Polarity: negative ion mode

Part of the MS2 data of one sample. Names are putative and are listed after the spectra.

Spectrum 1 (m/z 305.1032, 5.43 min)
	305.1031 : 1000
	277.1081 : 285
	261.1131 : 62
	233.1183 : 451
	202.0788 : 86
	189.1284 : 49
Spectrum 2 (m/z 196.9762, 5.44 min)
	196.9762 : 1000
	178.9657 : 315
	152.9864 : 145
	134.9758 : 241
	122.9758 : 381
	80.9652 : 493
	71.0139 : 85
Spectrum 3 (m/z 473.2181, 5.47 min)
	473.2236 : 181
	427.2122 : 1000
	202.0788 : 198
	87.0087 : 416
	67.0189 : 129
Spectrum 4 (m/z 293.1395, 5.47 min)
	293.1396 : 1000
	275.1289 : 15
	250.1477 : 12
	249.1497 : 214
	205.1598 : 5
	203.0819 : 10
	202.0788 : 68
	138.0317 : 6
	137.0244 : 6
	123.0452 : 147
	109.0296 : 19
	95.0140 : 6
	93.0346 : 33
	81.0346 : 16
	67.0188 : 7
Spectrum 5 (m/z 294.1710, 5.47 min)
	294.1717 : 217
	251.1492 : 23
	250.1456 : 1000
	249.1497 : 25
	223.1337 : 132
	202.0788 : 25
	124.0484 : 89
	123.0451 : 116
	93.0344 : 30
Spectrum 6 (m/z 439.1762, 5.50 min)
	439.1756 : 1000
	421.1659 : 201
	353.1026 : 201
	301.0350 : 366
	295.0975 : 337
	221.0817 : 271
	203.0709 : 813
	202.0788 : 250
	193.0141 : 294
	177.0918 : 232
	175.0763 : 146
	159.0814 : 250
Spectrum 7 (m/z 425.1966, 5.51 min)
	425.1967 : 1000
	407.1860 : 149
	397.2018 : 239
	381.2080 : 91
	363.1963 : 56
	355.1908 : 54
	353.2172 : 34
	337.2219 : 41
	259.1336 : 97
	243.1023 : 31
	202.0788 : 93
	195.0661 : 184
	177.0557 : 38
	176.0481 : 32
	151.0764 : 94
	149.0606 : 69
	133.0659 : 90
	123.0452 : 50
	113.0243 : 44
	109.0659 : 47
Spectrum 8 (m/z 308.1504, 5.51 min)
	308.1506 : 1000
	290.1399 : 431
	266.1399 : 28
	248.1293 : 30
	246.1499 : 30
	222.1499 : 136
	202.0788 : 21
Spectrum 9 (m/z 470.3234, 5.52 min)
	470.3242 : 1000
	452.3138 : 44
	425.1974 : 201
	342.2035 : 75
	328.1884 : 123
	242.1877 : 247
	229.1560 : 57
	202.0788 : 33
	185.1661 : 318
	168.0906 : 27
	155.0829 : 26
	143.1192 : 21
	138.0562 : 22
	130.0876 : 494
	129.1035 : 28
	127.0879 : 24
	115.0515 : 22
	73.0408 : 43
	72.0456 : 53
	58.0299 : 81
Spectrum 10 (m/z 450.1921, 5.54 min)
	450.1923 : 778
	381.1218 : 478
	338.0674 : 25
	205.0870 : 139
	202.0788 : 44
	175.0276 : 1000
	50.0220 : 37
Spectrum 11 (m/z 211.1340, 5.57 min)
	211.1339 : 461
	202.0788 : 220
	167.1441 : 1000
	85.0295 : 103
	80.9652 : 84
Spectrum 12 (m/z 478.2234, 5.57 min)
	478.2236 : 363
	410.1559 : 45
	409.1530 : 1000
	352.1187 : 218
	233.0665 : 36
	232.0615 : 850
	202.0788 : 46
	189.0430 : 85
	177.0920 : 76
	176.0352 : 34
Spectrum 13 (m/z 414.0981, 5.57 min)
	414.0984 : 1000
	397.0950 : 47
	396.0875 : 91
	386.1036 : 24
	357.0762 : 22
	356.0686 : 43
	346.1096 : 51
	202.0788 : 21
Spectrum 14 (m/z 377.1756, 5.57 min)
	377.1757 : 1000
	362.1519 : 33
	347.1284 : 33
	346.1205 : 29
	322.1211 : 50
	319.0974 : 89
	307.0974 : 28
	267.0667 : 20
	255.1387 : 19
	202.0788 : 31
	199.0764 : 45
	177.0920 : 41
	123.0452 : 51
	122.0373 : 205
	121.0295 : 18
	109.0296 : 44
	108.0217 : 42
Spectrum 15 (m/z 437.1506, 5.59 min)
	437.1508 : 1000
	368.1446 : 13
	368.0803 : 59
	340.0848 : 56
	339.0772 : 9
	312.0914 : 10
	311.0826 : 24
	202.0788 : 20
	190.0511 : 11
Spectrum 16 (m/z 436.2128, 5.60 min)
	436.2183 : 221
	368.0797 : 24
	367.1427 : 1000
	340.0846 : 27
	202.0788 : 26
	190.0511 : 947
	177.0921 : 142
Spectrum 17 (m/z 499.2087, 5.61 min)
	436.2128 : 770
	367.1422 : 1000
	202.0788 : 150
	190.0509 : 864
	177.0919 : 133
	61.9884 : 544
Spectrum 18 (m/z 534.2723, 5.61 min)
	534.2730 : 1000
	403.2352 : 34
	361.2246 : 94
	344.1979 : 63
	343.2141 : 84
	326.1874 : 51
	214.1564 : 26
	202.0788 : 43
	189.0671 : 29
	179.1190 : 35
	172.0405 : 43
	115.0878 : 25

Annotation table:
1 (305.1032): Likely formula C16H18O6 ([M-H]-, ion C16H17O6-).
Possible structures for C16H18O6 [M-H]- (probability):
  O=C1OC(=O)C2CC(C3CCC4C(=O)OC(=O)C4C3)CCC12 (0.35)
  O=C1OC(=O)C2C1CCCC2C1CCCC2C(=O)OC(=O)C21 (0.08)
  O=C1OC(=O)C2CC(C3CCCC4C(=O)OC(=O)C43)CCC12 (0.07)
  CC1C2CC(C3CC4C(=O)OC(=O)C4CC23)C1C(=O)OC=O (0.06)
  O=C1OC(=O)C23C(=O)OC(=O)C2(C2CCCCC2)CCCC13 (0.03)
  other (0.41)
Assigned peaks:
  305.1031 precursor
  277.1081 C15H17O5- (loss of CO)
  261.1131 C15H17O4- (loss of CO2)
  233.1183 C14H17O3- (loss of C2O3)
  189.1284 C13H17O-
2 (196.9762): Likely formula C4H6O7S ([M-H]-, ion C4H5O7S-).
Possible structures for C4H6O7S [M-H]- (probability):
  Sulfosuccinic acid, O=C(O)CC(C(=O)O)S(=O)(=O)O (0.07)
  O=C(O)C(=O)C(O)CS(=O)(=O)O (in silico) (0.06)
  other (0.87)
Assigned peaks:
  196.9762 precursor
  178.9657 C4H3O6S- (loss of H2O)
  152.9864 C3H5O5S- (loss of CO2)
  134.9758 C3H3O4S- (loss of CH2O3)
  122.9758 C2H3O4S- (loss of C2H2O3)
  80.9652 HO3S-
  71.0139 C3H3O2-
3 (473.2181): The ion is C26H33O8-.
Assigned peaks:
  473.2236 precursor
  427.2122 C25H31O6- (loss of CH2O2)
  87.0087 C3H3O3-
  67.0189 C4H3O-
4 (293.1395): Likely formula C16H22O5 ([M-H]-, ion C16H21O5-).
Assigned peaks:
  293.1396 precursor
  275.1289 C16H19O4- (loss of H2O)
  249.1497 C15H21O3- (loss of CO2)
  123.0452 C7H7O2-
  109.0296 C6H5O2-
  93.0346 C6H5O-
  81.0346 C5H5O-
5 (294.1710): The ion is C16H24NO4-.
Assigned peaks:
  294.1717 precursor
  250.1456 C14H20NO3- (loss of C2H4O)
  223.1337 C13H19O3- (loss of C3H5NO)
  123.0451 C7H7O2-
6 (439.1762): Likely formula C25H28O7 ([M-H]-, ion C25H27O7-).
Assigned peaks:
  439.1756 precursor
  421.1659 C25H25O6- (loss of H2O)
  353.1026 C20H17O6- (loss of C5H10O)
  301.0350 C15H9O7-
  295.0975 C18H15O4-
  221.0817 C12H13O4-
  203.0709 C12H11O3-
  193.0141 C9H5O5-
  177.0918 C11H13O2-
  175.0763 C11H11O2-
  159.0814 C11H11O-
7 (425.1966): The ion is C25H29O6-.
Assigned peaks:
  425.1967 precursor
  407.1860 C25H27O5- (loss of H2O)
  397.2018 C24H29O5- (loss of CO)
  381.2080 C24H29O4- (loss of CO2)
  363.1963 C24H27O3- (loss of CH2O3)
  355.1908 C22H27O4- (loss of C3H2O2)
  259.1336 C16H19O3-
  243.1023 C15H15O3-
  195.0661 C10H11O4-
  177.0557 C10H9O3-
  176.0481 C10H8O3-•
  151.0764 C9H11O2-
  149.0606 C9H9O2-
  133.0659 C9H9O-
  123.0452 C7H7O2-
  113.0243 C5H5O3-
  109.0659 C7H9O-
8 (308.1504): Likely formula C16H23NO5 ([M-H]-, ion C16H22NO5-).
Assigned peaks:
  308.1506 precursor
  290.1399 C16H20NO4- (loss of H2O)
  266.1399 C14H20NO4- (loss of C2H2O)
  248.1293 C14H18NO3- (loss of C2H4O2)
  246.1499 C15H20NO2- (loss of CH2O3)
  222.1499 C13H20NO2- (loss of C3H2O3)
9 (470.3234): Likely formula C24H45N3O6 ([M-H]-, ion C24H44N3O6-).
Assigned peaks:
  470.3242 precursor
  452.3138 C24H42N3O5- (loss of H2O)
  342.2035 C16H28N3O5-
  328.1884 C15H26N3O5-
  242.1877 C12H24N3O2-
  229.1560 C11H21N2O3-
  185.1661 C10H21N2O-
  155.0829 C7H11N2O2-
  143.1192 C7H15N2O-
  138.0562 C7H8NO2-
  130.0876 C6H12NO2-
  129.1035 C6H13N2O-
  127.0879 C6H11N2O-
  115.0515 C4H7N2O2-
  73.0408 C2H5N2O-
  72.0456 C3H6NO-
  58.0299 C2H4NO-
10 (450.1921): Ion formula probably C26H28NO6-.
Assigned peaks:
  450.1923 precursor
  381.1218 C21H19NO6-•
  205.0870 C12H13O3-
  175.0276 C9H5NO3-•
11 (211.1340): Likely formula C12H20O3 ([M-H]-, ion C12H19O3-).
Assigned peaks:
  211.1339 precursor
  167.1441 C11H19O- (loss of CO2)
  85.0295 C4H5O2-
12 (478.2234): The ion is C28H32NO6-.
Assigned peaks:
  478.2236 precursor
  409.1530 C23H23NO6-•
  352.1187 C20H18NO5-
  232.0615 C12H10NO4-
  177.0920 C11H13O2-
13 (414.0981): Ion C24H16NO6-; neutral C24H17NO6, RDBE 17; structure open.
Assigned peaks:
  414.0984 precursor
  397.0950 C24H15NO5-•
  396.0875 C24H14NO5- (loss of H2O)
  386.1036 C23H16NO5- (loss of CO)
  357.0762 C22H13O5- (loss of C2H3NO)
  356.0686 C22H12O5-•
14 (377.1756): The ion is C24H25O4-.
Assigned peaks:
  377.1757 precursor
  362.1519 C23H22O4-•
  347.1284 C22H19O4- (loss of C2H6)
  322.1211 C20H18O4-•
  319.0974 C20H15O4- (loss of C4H10)
  307.0974 C19H15O4- (loss of C5H10)
  267.0667 C16H11O4-
  255.1387 C17H19O2-
  199.0764 C13H11O2-
  177.0920 C11H13O2-
  123.0452 C7H7O2-
  122.0373 C7H6O2-•
  121.0295 C7H5O2-
  109.0296 C6H5O2-
  108.0217 C6H4O2-•
15 (437.1506): Likely formula C27H22N2O4 ([M-H]-, ion C27H21N2O4-).
Possible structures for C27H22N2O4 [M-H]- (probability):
  C=CC(C)(C)n1cc(C2=C(O)C(=O)C(c3c[nH]c4ccccc34)=C(O)C2=O)c2ccccc21 (0.12)
  Quinone C1-1, C=CC(C)(C)c1[nH]c2ccccc2c1C1=C(O)C(=O)C(c2c[nH]c3ccccc23)=C(O)C1=O (0.09)
  CC(C)=CCn1cc(C2=C(O)C(=O)C(c3c[nH]c4ccccc34)=C(O)C2=O)c2ccccc21 (0.08)
  CC(C)=CCOC1=C(c2c[nH]c3ccccc23)C(=O)C(O)=C(c2c[nH]c3ccccc23)C1=O (0.05)
  other (0.66)
Assigned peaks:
  437.1508 precursor
  368.0803 C22H12N2O4-•
  340.0848 C21H12N2O3-•
  339.0772 C21H11N2O3- (loss of C6H10O)
  312.0914 C20H12N2O2-•
  311.0826 C20H11N2O2-
  190.0511 C10H8NO3-
16 (436.2128): The ion is C26H30NO5-.
Assigned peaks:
  436.2183 precursor
  367.1427 C21H21NO5-•
  190.0511 C10H8NO3-
  177.0921 C11H13O2-
17 (499.2087): Ion formula probably C26H31N2O8-.
Assigned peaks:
  367.1422 C21H21NO5-•
  190.0509 C10H8NO3-
  177.0919 C11H13O2-
18 (534.2723): Likely formula C29H37N5O5 ([M-H]-, ion C29H36N5O5-).
Assigned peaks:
  534.2730 precursor
  403.2352 C21H31N4O4-
  361.2246 C19H29N4O3-
  344.1979 C19H26N3O3-
  343.2141 C19H27N4O2-
  326.1874 C19H24N3O2-
  214.1564 C10H20N3O2-
  189.0671 C10H9N2O2-
  179.1190 C10H15N2O-
  172.0405 C10H6NO2-
  115.0878 C5H11N2O-
